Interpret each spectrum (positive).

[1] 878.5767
[601.520,9999] C39H69O4+
[772.551,1187] C42H79NO9P+ (C3H6O4 lost)
[861.550,1351] C45H82O13P+ (NH3 lost)
[878.578,1544] C45H85NO13P+ (precursor)
Call: C45H85NO13P+; most likely C45H81O13P as [M+NH4]+. No structure assigned. Class: Glycerophospholipids. RT = 5.4 min

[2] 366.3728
[55.056,170]
[57.072,233]
[67.056,106]
[69.071,246]
[71.088,164]
[81.074,124]
[83.086,309] C6H11+
[95.087,114] C7H11+
[97.102,156] C7H13+
[109.111,103]
[111.079,105]
[121.101,219] C9H13+
[123.116,103] C9H15+
[128.107,113] C7H14NO+
[135.117,263] C10H15+
[139.110,129]
[149.132,270] C11H17+
[163.148,149] C12H19+
[254.249,110] C16H32NO+ (C8H16 lost)
[268.263,140] C17H34NO+ (C7H14 lost)
[296.292,106]
[331.335,455] C24H43+ (H2O + NH3 lost)
[340.358,2440] C22H46NO+ (C2H2 lost)
[348.363,117] C24H46N+ (H2O lost)
[349.346,1239] C24H45O+ (NH3 lost)
[362.341,413]
[366.374,9999] C24H48NO+ (precursor)
Call: Ion formula C24H48NO+; adduct and structure open. RT = 5.4 min

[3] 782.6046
[125.000,435] C2H6O4P+
[184.073,9999] C5H15NO4P+
[780.064,1026]
Call: Level 4: C45H85NO7P+. RT = 6.0 min

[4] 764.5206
[184.073,1720] C5H15NO4P+
[337.275,749] C21H37O3+
[599.503,2023] C39H67O4+ (C4H8NO4P lost)
[623.504,9999] C41H67O4+ (C2H8NO4P lost)
[706.540,1191]
[740.553,2488]
Call: Ion formula C43H75NO8P+; adduct and structure open. RT = 6.1 min

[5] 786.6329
[184.073,9999] C5H15NO4P+
[185.076,3779]
[186.078,1634]
[746.570,527]
[784.071,878]
Call: The ion is best explained as C45H89NO7P+. RT = 6.5 min

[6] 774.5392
[184.073,9999] C5H15NO4P+
[185.076,1803]
[186.078,549]
[385.274,3612]
[390.277,1530] C20H41NO4P+
[633.524,1028]
[760.583,611]
[772.590,689]
Call: Ion formula C45H77NO7P+; adduct and structure open. RT = 6.7 min

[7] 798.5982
[125.000,327] C2H6O4P+
[184.073,7758] C5H15NO4P+
[786.597,4880]
[798.600,9999] C45H85NO8P+ (precursor)
Call: Ion formula C45H85NO8P+; adduct and structure open. Class: Glycerophospholipids. RT = 6.9 min

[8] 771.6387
[184.073,3120] C5H15NO4P+
[628.535,298]
[629.539,276] C36H74N2O4P+ (C8H14O2 lost)
[630.541,1305]
[771.627,9999]
Call: Level 3: SM 39:2;O2 | C44H87N2O6P | [M+H]+. RT = 7.0 min

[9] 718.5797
[184.072,3911] C9H12O4+•
[577.516,1229]
[718.573,9999] C40H81NO7P+ (precursor)
Call: Ion formula C40H81NO7P+; adduct and structure open. Class: Glycerophospholipids. RT = 7.0 min

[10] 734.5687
[184.073,2795] C5H15NO4P+
[579.532,2588] C37H71O4+ (C3H10NO4P lost)
[694.538,246] C37H77NO8P+ (C3H4 lost)
[734.569,9999] C40H81NO8P+ (precursor)
Call: C40H81NO8P+; most likely C40H80NO8P as [M+H]+. No structure assigned. Class: Glycerophospholipids. RT = 7.1 min.
Possible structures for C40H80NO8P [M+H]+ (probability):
  48% CCCCCCCCCCCCCCCCC(=O)OCC(COP(=O)(O)OCCNC)OC(=O)CCCCCCCCCCCCCCCC
  3% PE-NMe(16:0/18:0), CCCCCCCCCCCCCCCCCC(=O)OC(COC(=O)CCCCCCCCCCCCCCC)COP(=O)(O)OCCNC
  49% not listed

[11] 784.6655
[184.073,643]
[264.268,2510] C18H34N+
[586.590,1091] C40H76NO+ (C6H14O7 lost)
[604.601,4253] C40H78NO2+ (C6H12O6 lost)
[622.610,549]
[643.592,1846]
[766.654,9999] C46H88NO7+ (H2O lost)
[780.585,884]
[784.657,3415]
Call: Ion formula C46H90NO8+; adduct and structure open. RT = 8.0 min

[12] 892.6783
[184.073,1235] C5H15NO4P+
[640.600,533]
[764.593,853] C45H83NO6P+ (C7H12O2 lost)
[823.664,2175]
[892.677,9999] C52H95NO8P+ (precursor)
Call: Fragments are those of a phosphatidylcholine. Mass fits PC 44:5, C52H94NO8P, as [M+H]+. RT = 8.1 min

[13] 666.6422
[264.267,360] C18H34N+
[282.279,495] C18H36NO+
[300.289,374] C18H38NO2+
[318.300,231] C18H40NO3+
[337.274,176] C21H37O3+
[369.338,284] C23H45O3+
[604.600,171]
[622.609,929]
[630.615,259]
[631.559,347]
[640.624,1317] C40H82NO4+ (C2H2 lost)
[648.628,4160] C42H82NO3+ (H2O lost)
[662.603,3486]
[664.508,201]
[666.639,9999] C42H84NO4+ (precursor)
Call: Lipid Cer 42:1;O3 (C42H83NO4, [M+H]+); chains and positions are not fixed. RT = 8.3 min

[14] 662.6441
[262.251,429]
[264.268,4248] C18H34N+
[282.280,660] C18H36NO+
[383.318,663]
[411.347,1179]
[439.378,4453]
[467.408,1363]
[495.445,956]
[626.625,820] C43H80NO+ (2 H2O lost)
[644.634,9999] C43H82NO2+ (H2O lost)
[656.578,4738]
[656.649,421]
[662.641,3593] C43H84NO3+ (precursor)
Call: Level 3: Cer 18:1;O2/25:1 | C43H83NO3 | [M+H]+. Double-bond positions are not determined. RT = 8.8 min

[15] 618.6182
[165.092,607] C10H13O2+
[228.267,177]
[238.253,201] C16H32N+
[250.254,573] C17H32N+
[252.269,578] C17H34N+
[264.269,3835] C18H34N+
[282.280,558] C18H36NO+
[429.308,197]
[429.371,4419]
[600.606,1213] C41H78NO+ (H2O lost)
[601.543,307]
[618.618,9999] C41H80NO2+ (precursor)
Call: Level 3: Cer 18:1;O2/23:0 | C41H81NO3 | [M+H-H2O]+. RT = 8.8 min

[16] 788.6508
[184.073,8153] C5H15NO4P+
[185.077,519]
[647.633,9999] C43H83O3+ (C2H8NO4P lost)
[763.622,5221]
Call: Ion formula C45H91NO7P+; adduct and structure open. Class: Glycerophospholipids. RT = 8.8 min

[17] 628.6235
[313.273,3379] C19H37O3+
[341.306,1311] C21H41O3+
[367.335,1374]
[411.348,413]
[439.377,435]
[593.587,9999] C39H77O3+ (H2O + NH3 lost)
[611.595,2783] C39H79O4+ (NH3 lost)
[628.621,2182] C39H82NO4+ (precursor)
Call: Level 4: C39H78O4 | [M+NH4]+. RT = 9.4 min

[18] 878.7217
[184.074,346] C9H12O4+•
[337.272,180]
[413.266,223]
[414.271,312]
[415.277,200]
[491.412,222] C31H55O4+
[493.424,310] C31H57O4+
[517.432,138]
[519.442,149] C33H59O4+
[533.457,162] C34H61O4+
[557.460,707]
[573.482,159]
[575.499,261]
[577.523,190]
[581.457,235] C38H61O4+
[581.552,267] C37H73O4+
[601.518,402] C39H69O4+
[605.508,287]
[605.550,251] C39H73O4+
[621.485,322] C41H65O4+
[622.489,461]
[623.503,615] C41H67O4+
[746.474,360]
[790.553,152]
[790.693,1240] C49H92NO6+ (C7H4 lost)
[796.647,245] C50H86NO6+ (C6H10 lost)
[805.556,3142]
[805.646,175]
[805.690,1159]
[806.570,1387]
[828.558,133]
[843.777,394]
[860.789,184]
[861.712,300]
[861.783,529]
[878.718,9999] C56H96NO6+ (precursor)
Call: The ion is best explained as C56H96NO6+. RT = 9.7 min

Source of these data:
Organism or sample type: Mus musculus
Preparation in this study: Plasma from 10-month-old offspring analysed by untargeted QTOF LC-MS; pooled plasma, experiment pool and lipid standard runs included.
Sample: material: plasma; treatment: maternal control diet plus BPA; time: 10 months
Project: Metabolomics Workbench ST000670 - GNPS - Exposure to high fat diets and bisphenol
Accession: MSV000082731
